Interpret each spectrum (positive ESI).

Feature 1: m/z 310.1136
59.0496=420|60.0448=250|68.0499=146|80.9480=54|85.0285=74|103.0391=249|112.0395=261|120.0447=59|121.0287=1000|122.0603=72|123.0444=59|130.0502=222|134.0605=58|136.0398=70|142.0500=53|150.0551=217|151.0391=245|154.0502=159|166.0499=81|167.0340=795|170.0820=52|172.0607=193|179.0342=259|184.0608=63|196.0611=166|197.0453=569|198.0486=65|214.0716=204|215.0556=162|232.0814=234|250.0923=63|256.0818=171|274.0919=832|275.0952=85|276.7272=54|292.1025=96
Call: Putatively N-acetylneuraminate (C11H19NO9, [M+H]+): CC(O)=NC1C(O)CC(O)(C(=O)O)OC1C(O)C(O)CO The spectrum does not separate it from Aceneuramic acid (CC(=O)NC(C(O)CC(=O)C(=O)O)C(O)C(O)C(O)CO). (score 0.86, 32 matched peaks). tR 2.9 min.
Peaks: 292.1025: C11H18NO8+; 274.0919: C11H16NO7+; 256.0818: C11H14NO6+; 250.0923: C9H16NO7+; 232.0814: C9H14NO6+; 215.0556: C9H11O6+; 214.0716: C9H12NO5+; 197.0453: C9H9O5+; 196.0611: C9H10NO4+; 184.0608: C8H10NO4+; 179.0342: C9H7O4+; 172.0607: C7H10NO4+; 170.0820: C8H12NO3+; 167.0340: C8H7O4+; 166.0499: C8H8NO3+; 154.0502: C7H8NO3+; 151.0391: C8H7O3+; 150.0551: C8H8NO2+; 136.0398: C7H6NO2+; 134.0605: C8H8NO+; 130.0502: C5H8NO3+; 123.0444: C7H7O2+; 122.0603: C7H8NO+; 121.0287: C7H5O2+; 120.0447: C7H6NO+; 112.0395: C5H6NO2+; 103.0391: C4H7O3+; 85.0285: C4H5O2+; 68.0499: C4H6N+; 60.0448: C2H6NO+

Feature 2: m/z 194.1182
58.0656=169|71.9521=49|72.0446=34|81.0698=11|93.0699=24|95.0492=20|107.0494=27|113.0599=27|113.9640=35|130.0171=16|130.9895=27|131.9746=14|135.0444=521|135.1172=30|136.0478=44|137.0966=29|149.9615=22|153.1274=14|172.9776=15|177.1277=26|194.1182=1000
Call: Composition C11H16NO2+; not identified further. tR 2.9 min.
Peaks: 194.1182: precursor; 137.0966: C9H13O+; 135.1172: C10H15+; 135.0444: C8H7O2+; 113.0599: C6H9O2+; 107.0494: C7H7O+; 93.0699: C7H9+; 72.0446: C3H6NO+; 58.0656: C3H8N+
Candidates for C11H16NO2 [M]+, with the chance of each: (4-carboxyphenyl)methyl-trimethylazanium, C[N+](C)(C)Cc1ccc(C(=O)O)cc1: 0.30; not listed: 0.70

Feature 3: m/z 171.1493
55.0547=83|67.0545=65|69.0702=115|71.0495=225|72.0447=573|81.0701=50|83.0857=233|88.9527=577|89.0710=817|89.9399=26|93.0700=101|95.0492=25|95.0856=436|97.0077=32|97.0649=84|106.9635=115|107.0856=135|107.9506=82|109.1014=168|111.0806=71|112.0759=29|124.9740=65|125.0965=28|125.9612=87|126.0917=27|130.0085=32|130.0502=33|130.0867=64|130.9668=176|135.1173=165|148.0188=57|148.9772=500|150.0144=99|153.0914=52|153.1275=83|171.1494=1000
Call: Composition C9H19N2O+; not identified further. tR 3.1 min.
Peaks: 171.1494: precursor; 111.0806: C7H11O+; 109.1014: C8H13+; 107.0856: C8H11+; 97.0649: C6H9O+; 95.0856: C7H11+; 93.0700: C7H9+; 89.0710: C3H9N2O+; 83.0857: C6H11+; 81.0701: C6H9+; 72.0447: C3H6NO+; 71.0495: C4H7O+; 69.0702: C5H9+; 67.0545: C5H7+; 55.0547: C4H7+
Candidates for C9H18N2O [M+H]+, with the chance of each: 3-Cyclohexyl-1,1-dimethylurea, CN(C)C(=O)NC1CCCCC1: 0.37; not listed: 0.63

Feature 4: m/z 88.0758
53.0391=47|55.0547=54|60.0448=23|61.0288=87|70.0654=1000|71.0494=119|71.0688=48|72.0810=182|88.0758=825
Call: Likely formula C4H9NO ([M+H]+, ion C4H10NO+). tR 3.1 min.
Peaks: 88.0758: precursor; 71.0494: C4H7O+; 70.0654: C4H8N+; 53.0391: C4H5+
Candidates for C4H9NO [M+H]+, with the chance of each: Isobutyramide, CC(C)C(N)=O: 0.38; 3-aminobutan-2-one, CC(=O)C(C)N: 0.05; not listed: 0.57

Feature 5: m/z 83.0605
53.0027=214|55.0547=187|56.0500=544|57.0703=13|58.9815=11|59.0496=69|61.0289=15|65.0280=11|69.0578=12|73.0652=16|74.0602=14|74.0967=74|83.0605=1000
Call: Likely formula C4H6N2 ([M+H]+, ion C4H7N2+). tR 3.0 min.
Peaks: 83.0605: precursor; 56.0500: C3H6N+
Candidates for C4H6N2 [M+H]+, with the chance of each: Fomepizole, Cc1cn[nH]c1: 0.25; 4-methylimidazole, Cc1cnc[nH]1: 0.03; not listed: 0.72

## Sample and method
Organism: Mus musculus
Mass spectrometer: Q Exactive
Time: 10 weeks
Material: blood plasma
Data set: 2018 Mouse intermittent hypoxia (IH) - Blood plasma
